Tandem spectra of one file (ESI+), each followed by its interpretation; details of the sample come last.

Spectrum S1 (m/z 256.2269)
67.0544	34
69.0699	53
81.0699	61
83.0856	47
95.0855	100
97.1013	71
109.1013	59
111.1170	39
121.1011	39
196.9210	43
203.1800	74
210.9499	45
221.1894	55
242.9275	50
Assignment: Ion formula C15H30NO2+; adduct and structure open. tR 13.2 min.

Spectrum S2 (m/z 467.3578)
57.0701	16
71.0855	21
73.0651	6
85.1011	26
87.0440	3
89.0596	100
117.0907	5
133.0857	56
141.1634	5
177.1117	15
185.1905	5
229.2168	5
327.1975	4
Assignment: Ion C24H51O8+, likely [M+H]+ of C24H50O8; structure open. tR 15.0 min.
Candidates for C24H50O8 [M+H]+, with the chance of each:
- CCCCCCCCCCOCCOCCOCCOCCOCCOCCOCCO, p=0.47
- other, p=0.53

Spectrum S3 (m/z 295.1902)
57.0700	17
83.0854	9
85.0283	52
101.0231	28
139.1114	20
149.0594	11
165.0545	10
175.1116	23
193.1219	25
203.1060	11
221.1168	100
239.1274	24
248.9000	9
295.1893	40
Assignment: Ion C17H27O4+, likely [M+H]+ of C17H26O4; structure open. tR 12.7 min.

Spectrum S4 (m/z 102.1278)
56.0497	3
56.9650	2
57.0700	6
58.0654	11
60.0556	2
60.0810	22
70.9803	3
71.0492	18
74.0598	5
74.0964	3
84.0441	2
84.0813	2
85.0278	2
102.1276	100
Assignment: Ion formula C6H16N+; adduct and structure open. Class: Organonitrogen compounds. tR 15.4 min.

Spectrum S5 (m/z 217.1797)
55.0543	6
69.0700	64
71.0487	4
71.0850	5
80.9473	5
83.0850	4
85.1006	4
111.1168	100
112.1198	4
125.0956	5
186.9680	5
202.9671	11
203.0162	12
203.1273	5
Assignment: Ion C12H25O3+, likely [M+H]+ of C12H24O3; structure open. tR 13.0 min.
Candidates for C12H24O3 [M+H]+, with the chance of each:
- CC(C)C(=O)OCC(C)(C)C(O)C(C)C, p=0.20
- other, p=0.80

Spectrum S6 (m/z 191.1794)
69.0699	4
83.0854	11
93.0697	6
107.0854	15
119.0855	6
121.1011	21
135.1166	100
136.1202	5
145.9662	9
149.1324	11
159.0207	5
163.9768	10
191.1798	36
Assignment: Ion formula C14H23+; adduct and structure open. tR 13.3 min.
Candidates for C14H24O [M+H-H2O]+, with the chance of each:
- CC(C)=CC1(O)C2(C)CCC(C2)C1(C)C, p=0.04
- 2-methyl-4-(2,6,6-trimethylcyclohexen-1-yl)but-3-en-2-ol, CC1=C(C=CC(C)(C)O)C(C)(C)CCC1, p=0.04
- 1,2,3,3,5,6-hexamethylbicyclo[2.2.2]oct-5-en-2-ol, CC1=C(C)C2(C)CCC1C(C)(C)C2(C)O, p=0.03
- other, p=0.89

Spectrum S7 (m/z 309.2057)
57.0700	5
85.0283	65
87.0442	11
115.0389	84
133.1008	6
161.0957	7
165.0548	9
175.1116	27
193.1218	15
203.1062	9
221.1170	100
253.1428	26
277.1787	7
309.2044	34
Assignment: Ion formula C18H29O4+; adduct and structure open. tR 13.6 min.

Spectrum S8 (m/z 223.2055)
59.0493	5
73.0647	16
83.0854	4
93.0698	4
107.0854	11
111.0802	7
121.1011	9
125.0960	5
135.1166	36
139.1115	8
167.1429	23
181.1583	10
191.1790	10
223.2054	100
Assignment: Ion formula C15H27O+; adduct and structure open. tR 13.3 min.

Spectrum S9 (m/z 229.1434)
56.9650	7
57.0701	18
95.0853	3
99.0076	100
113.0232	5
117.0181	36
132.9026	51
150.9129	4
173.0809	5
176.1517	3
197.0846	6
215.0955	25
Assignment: Ion C12H21O4+, likely [M+H]+ of C12H20O4; structure open. tR 13.2 min.
Candidates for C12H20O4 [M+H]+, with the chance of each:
- Dibutyl maleate, CCCCOC(=O)C=CC(=O)OCCCC, p=0.26
- bis(2-methylpropyl) (E)-but-2-enedioate, CC(C)COC(=O)C=CC(=O)OCC(C)C, p=0.16
- bis(2-methylpropyl) 2-methylidenepropanedioate, C=C(C(=O)OCC(C)C)C(=O)OCC(C)C, p=0.06
- other, p=0.52

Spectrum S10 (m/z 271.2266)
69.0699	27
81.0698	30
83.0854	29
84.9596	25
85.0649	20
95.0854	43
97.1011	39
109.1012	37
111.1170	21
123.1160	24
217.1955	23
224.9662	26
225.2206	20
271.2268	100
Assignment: Ion formula C16H31O3+; adduct and structure open. tR 14.5 min.

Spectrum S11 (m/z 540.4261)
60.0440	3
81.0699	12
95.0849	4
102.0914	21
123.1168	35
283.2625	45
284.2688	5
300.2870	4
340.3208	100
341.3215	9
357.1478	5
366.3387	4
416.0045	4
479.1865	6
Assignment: Ion C31H58NO6+, likely [M+H]+ of C31H57NO6; structure open. tR 15.3 min.
Candidates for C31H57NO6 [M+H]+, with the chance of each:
- CCCCCCCCCCCCCCCC(=O)OCCN1C(C)(C)CC(OC(=O)CCC(=O)O)CC1(C)C (in silico), p=0.23
- other, p=0.77

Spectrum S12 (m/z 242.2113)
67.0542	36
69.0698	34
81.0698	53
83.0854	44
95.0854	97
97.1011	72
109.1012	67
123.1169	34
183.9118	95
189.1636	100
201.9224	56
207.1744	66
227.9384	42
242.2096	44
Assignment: Ion formula C14H28NO2+; adduct and structure open. tR 12.6 min.

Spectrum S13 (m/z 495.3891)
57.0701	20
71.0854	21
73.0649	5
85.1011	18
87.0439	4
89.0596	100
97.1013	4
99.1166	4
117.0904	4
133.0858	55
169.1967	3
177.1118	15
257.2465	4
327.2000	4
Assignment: Ion formula C26H55O8+; adduct and structure open. tR 15.8 min.

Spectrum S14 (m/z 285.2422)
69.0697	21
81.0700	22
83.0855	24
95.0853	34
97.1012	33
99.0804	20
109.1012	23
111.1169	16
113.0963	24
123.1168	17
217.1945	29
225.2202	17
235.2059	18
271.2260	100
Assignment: Ion C17H33O3+, likely [M+H]+ of C17H32O3; structure open. tR 14.5 min.
Candidates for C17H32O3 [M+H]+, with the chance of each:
- methyl 12-oxohexadecanoate, CCCCC(=O)CCCCCCCCCCC(=O)OC, p=0.10
- methyl 11-oxohexadecanoate, CCCCCC(=O)CCCCCCCCCC(=O)OC, p=0.03
- other, p=0.87

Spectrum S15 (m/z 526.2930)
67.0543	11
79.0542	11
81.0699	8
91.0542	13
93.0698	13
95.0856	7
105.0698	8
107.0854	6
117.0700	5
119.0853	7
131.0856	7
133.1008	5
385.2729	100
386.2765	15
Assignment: [M+H]+ of LPE 22:6, C27H44NO7P (rule-based lipid annotation). tR 15.3 min.

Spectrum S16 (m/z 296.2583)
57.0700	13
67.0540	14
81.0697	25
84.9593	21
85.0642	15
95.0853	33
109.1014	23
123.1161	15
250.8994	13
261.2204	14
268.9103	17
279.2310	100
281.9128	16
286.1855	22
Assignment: Ion formula C18H34NO2+; adduct and structure open. tR 11.8 min.

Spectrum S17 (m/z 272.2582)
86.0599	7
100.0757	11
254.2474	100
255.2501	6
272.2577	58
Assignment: Ion C16H34NO2+, likely [M+H]+ of C16H33NO2; structure open. tR 12.3 min.
Candidates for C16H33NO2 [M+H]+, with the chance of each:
- CCCCCCCCCCCCN1CCOC(O)C1 (in silico), p=0.11
- other, p=0.89

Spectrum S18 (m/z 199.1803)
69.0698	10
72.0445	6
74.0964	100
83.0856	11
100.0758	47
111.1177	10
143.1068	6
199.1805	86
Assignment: Ion C11H23N2O+, likely [M+H]+ of C11H22N2O; structure open. tR 16.0 min.
Candidates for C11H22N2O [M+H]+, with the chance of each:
- 3-cyclohexyl-1,1-diethylurea, CCN(CC)C(=O)NC1CCCCC1, p=0.20
- other, p=0.80

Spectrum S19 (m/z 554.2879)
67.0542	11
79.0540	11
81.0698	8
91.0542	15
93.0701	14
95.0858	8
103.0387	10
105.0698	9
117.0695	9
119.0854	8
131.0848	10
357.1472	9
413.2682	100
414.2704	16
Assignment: C28H45NO8P+ fits the precursor and fragments; [M+H]+ of C28H44NO8P. Structure not assigned. tR 15.5 min.

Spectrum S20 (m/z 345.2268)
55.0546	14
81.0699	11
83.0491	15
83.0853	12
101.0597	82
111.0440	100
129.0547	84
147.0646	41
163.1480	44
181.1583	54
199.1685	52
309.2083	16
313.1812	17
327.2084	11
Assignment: Ion C18H33O6+, likely [M+H]+ of C18H32O6; structure open. tR 13.7 min.
Candidates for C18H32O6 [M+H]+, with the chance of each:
- O=C(O)CCCCCCCCCCCOC(=O)CCCCC(=O)O (in silico), p=0.12
- other, p=0.88

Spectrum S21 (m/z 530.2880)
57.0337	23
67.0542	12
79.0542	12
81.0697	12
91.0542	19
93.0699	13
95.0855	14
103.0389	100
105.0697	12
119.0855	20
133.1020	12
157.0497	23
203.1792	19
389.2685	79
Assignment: Ion formula C26H45NO8P+; adduct and structure open. tR 15.5 min.

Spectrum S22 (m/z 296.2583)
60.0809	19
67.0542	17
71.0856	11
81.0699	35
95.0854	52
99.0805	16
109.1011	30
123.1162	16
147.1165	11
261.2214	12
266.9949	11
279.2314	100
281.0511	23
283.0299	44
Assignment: Ion formula C18H34NO2+; adduct and structure open. tR 14.2 min.

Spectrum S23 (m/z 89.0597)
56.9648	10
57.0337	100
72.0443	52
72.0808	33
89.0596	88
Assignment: Ion formula C4H9O2+; adduct and structure open. May be an in-source fragment. tR 11.9 min.

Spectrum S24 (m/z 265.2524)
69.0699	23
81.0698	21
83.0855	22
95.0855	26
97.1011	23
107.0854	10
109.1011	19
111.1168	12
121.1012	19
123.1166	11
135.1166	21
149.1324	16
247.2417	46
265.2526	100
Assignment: Ion formula C18H33O+; adduct and structure open. tR 15.4 min.

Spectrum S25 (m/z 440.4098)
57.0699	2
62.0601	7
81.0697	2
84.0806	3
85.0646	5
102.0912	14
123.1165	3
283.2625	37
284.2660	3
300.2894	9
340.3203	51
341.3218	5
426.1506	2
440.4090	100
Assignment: Ion C27H54NO3+, likely [M+H]+ of C27H53NO3; structure open. tR 14.8 min.
Candidates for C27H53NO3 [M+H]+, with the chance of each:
- CCCCCCCCCCCCCCCC(=O)OCCN1C(C)(C)CC(O)CC1(C)C (in silico), p=0.20
- other, p=0.80

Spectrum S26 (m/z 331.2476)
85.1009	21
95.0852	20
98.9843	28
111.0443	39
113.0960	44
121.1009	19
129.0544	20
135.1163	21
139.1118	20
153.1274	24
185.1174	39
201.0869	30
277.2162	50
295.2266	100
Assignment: Ion C18H35O5+, likely [M+H]+ of C18H34O5; structure open. tR 12.6 min.

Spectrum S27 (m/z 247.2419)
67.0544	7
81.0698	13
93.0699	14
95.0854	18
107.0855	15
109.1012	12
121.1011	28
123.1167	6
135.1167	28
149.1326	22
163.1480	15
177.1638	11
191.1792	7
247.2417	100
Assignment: Ion formula C18H31+; adduct and structure open. tR 15.4 min.

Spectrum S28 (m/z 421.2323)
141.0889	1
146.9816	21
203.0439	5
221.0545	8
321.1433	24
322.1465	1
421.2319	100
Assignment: Ion C18H39NaO7P+, likely [M+Na]+ of C18H39O7P; structure open. Class: Organic phosphoric acids and derivatives. tR 14.7 min.
Candidates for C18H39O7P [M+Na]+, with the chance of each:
- Tri(butoxyethyl)phosphate, CCCCOCCOP(=O)(OCCOCCCC)OCCOCCCC, p=0.17
- other, p=0.83

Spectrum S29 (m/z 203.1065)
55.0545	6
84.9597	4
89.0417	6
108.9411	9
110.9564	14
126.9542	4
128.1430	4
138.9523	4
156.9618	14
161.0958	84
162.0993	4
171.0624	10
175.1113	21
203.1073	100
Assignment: Ion formula C13H15O2+; adduct and structure open. tR 13.5 min.

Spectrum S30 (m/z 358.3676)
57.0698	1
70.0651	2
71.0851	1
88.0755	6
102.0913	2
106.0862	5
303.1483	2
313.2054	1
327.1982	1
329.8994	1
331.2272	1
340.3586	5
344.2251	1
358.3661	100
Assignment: Ion formula C22H48NO2+; adduct and structure open. tR 14.8 min.

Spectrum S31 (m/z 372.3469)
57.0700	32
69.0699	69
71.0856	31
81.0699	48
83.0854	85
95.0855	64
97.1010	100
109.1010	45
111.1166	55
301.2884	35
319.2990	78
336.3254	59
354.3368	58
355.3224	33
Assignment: Ion formula C22H46NO3+; adduct and structure open. tR 14.9 min.

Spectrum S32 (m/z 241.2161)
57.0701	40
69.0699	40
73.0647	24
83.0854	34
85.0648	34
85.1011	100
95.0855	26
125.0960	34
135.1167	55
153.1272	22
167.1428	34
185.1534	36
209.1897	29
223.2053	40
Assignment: Ion C15H29O2+, likely [M+H]+ of C15H28O2; structure open. tR 13.5 min.

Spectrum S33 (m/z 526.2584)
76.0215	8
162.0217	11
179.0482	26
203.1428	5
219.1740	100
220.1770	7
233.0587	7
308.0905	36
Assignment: Ion C25H40N3O7S+, likely [M+H]+ of C25H39N3O7S; structure open. Class: Carboxylic acids and derivatives. tR 11.9 min.
Candidates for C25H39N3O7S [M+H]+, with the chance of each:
- CC(C)(C)c1cc(CSCC(NC(=O)CCC(N)C(=O)O)C(=O)NCC(=O)O)cc(C(C)(C)C)c1O, p=0.30
- other, p=0.70

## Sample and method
Source: Mus musculus
MS platform: Q Exactive HF
Sample metadata: material: pancreatic islets
Data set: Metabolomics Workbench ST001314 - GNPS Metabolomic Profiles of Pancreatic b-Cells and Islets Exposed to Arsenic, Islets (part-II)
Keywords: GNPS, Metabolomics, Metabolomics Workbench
